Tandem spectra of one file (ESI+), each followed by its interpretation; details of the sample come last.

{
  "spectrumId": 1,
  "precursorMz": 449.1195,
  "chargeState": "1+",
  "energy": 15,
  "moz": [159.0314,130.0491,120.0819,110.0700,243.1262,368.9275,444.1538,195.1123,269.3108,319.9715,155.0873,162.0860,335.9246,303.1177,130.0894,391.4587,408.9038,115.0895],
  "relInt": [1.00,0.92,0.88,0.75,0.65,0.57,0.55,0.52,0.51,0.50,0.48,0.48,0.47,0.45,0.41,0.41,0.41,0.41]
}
Ion C16H22N6NaO6S+, likely [M+Na]+ of C16H22N6O6S; structure open. Likely class: 5'-deoxyribonucleosides. This ion alone may not settle the call. Confidence 0.91. RT 4.8 min.

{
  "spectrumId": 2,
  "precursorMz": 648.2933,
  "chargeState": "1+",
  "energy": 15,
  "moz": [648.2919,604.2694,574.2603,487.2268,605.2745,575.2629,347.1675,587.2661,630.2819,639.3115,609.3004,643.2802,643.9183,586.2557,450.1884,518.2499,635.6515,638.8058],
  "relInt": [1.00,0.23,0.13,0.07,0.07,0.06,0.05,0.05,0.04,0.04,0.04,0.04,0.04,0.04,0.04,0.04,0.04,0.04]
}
Fragment formulas: 630.2819 C33H37FN7O5+, 604.2694 C31H35FN7O5+, 574.2603 C30H33FN7O4+. C33H39FN7O6+ fits the precursor and fragments; [M+H]+ of C33H38FN7O6. Structure not assigned. RT 5.0 min.

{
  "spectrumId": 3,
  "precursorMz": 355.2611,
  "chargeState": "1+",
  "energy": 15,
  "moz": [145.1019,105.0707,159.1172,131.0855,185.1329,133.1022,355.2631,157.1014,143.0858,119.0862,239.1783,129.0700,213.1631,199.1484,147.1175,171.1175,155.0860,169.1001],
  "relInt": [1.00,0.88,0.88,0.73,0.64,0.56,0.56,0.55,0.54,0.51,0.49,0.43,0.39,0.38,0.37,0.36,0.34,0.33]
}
Main product ions: 185.1329 C14H17+, 159.1172 C12H15+, 145.1019 C11H13+, 133.1022 C10H13+, 131.0855 C10H11+, 105.0707 C8H9+. Ion formula C24H35O2+; adduct and structure open. Likely class: Steroids and steroid derivatives. Confidence 1.00. RT 11.1 min.

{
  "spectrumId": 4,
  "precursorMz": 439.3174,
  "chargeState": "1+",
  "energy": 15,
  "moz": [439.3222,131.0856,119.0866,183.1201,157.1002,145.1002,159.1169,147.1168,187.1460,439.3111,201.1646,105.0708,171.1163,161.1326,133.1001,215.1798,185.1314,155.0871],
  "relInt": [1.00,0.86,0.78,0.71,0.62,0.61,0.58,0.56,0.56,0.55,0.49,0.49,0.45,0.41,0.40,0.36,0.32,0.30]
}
Ion formula C27H44NaO3+; adduct and structure open. This ion alone may not settle the call. Confidence 0.95. RT 11.5 min.

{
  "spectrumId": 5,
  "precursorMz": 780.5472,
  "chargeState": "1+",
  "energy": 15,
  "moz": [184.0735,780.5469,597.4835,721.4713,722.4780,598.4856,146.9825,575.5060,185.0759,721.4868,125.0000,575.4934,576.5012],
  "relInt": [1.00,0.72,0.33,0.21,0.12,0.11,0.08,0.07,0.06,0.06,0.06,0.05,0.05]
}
Assigned ions: 722.4780 C38H70NNaO8P+, 576.5012 C36H66NO4+, 575.5060 C37H67O4+, 146.9825 C2H5NaO4P+. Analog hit: PC 36:1 | [M+Na]+ | delta -30.0470 | -C2H6. 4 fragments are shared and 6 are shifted. Ion C42H80NNaO8P+, neutral C42H80NO8P. The link is tentative. RT 12.0 min.

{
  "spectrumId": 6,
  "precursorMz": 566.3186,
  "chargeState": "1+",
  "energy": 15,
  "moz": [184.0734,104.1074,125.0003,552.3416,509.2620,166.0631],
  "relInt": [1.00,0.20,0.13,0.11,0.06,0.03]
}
Ion formula C28H50NNaO7P+; adduct and structure open. Likely class: Glycerophospholipids. Confidence 1.00. RT 12.7 min.

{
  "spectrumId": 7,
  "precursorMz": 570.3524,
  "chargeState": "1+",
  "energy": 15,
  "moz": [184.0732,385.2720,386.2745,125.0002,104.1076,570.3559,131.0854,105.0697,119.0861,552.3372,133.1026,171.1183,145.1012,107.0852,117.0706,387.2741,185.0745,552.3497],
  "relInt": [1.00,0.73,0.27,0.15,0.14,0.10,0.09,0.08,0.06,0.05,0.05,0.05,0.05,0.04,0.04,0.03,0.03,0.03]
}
Peaks explained: 385.2720 C18H42O6P+, 184.0732 C5H15NO4P+, 131.0854 C10H11+, 125.0002 C2H6O4P+, 105.0697 C8H9+, 104.1076 C5H14NO+. Lipid: LPC 22:5 (C30H52NO7P, [M+H]+). Double-bond position and branching are not determined. RT 12.7 min.

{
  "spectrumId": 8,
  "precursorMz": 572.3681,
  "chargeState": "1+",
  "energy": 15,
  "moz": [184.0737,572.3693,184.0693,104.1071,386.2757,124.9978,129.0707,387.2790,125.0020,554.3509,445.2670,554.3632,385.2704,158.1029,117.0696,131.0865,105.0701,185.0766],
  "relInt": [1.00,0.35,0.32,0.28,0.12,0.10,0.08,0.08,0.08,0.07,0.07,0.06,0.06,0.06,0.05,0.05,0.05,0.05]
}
Fragment formulas: 184.0737 C5H15NO4P+, 104.1071 C5H14NO+. [M+H]+ of LPC 22:4, C30H54NO7P (rule-based lipid annotation). RT 13.0 min.

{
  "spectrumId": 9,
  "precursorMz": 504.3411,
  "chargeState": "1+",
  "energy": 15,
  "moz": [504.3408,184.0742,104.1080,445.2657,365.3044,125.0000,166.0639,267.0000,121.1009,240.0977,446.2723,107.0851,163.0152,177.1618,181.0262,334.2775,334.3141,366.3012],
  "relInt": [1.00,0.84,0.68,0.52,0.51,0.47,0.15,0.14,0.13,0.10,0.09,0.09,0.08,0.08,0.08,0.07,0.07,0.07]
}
Ion formula C24H52NNaO6P+; adduct and structure open. Likely class: Glycerophospholipids. This ion alone may not settle the call. Confidence 0.98. RT 13.1 min.

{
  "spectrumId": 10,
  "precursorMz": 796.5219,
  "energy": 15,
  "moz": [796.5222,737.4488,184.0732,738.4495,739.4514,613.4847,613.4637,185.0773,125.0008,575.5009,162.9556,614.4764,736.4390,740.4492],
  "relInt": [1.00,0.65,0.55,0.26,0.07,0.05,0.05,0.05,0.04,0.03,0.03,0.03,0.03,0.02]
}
Not annotated. RT 13.3 min.

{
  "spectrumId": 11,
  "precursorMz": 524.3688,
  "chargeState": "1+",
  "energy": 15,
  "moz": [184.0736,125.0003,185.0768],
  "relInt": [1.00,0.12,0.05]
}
Fragment formulas: 184.0736 C5H15NO4P+, 125.0003 C2H6O4P+. Ion formula C26H55NO7P+; adduct and structure open. Likely class: Glycerophospholipids. Confidence 1.00. RT 13.4 min.

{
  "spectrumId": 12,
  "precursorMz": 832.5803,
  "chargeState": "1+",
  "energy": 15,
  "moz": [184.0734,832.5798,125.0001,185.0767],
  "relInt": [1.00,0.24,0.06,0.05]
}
Ion formula C46H84NNaO8P+; adduct and structure open. Likely class: Glycerophospholipids. This ion alone may not settle the call. Confidence 0.95. RT 13.9 min.

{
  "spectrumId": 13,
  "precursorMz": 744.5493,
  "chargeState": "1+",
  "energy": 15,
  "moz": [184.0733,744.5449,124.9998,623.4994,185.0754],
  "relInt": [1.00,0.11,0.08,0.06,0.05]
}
Assigned ions: 623.4994 C34H72O7P+, 184.0733 C5H15NO4P+, 124.9998 C2H6O4P+. Ion C41H79NO8P+, likely [M+H]+ of C41H78NO8P; structure open. Likely class: Glycerophospholipids. Confidence 0.98. RT 14.3 min.

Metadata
MS platform: Waters SYNAPT G2-S
